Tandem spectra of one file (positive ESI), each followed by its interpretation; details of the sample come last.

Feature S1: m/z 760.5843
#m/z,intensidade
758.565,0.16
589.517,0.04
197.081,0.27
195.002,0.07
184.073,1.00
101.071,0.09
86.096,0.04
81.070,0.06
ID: phosphatidylcholine; PC 34:1; C42H82NO8P; [M+H]+. Retention 23.2 min.
Peaks:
- 589.517 = C38H69O4+ (loss of C4H14NO4P)
- 197.081 = C10H13O4+
- 184.073 = C5H15NO4P+
- 86.096 = C5H12N+
- 81.070 = C6H9+

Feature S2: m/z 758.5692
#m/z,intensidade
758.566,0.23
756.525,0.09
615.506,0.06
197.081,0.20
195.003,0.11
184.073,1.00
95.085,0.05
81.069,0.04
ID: PC 34:2, C42H80NO8P, [M+H]+; phosphatidylcholine by its class-specific fragments. Retention 23.3 min.
Peaks:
- 758.566 = C42H81NO8P+ (precursor)
- 197.081 = C10H13O4+
- 184.073 = C5H15NO4P+
- 95.085 = C7H11+
- 81.069 = C6H9+

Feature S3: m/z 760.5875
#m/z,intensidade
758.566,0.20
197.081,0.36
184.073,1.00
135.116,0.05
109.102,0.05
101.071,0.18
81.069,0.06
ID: Level 3: PC 34:1 | C42H82NO8P | [M+H]+. Retention 23.3 min.
Peaks:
- 197.081 = C10H13O4+
- 184.073 = C5H15NO4P+
- 109.102 = C8H13+
- 81.069 = C6H9+

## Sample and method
Organism or sample type: Alteromonas
Instrument: impact II
Extract: Lyophilized
Medium: agar
Strain: Cnat-3-28
Project: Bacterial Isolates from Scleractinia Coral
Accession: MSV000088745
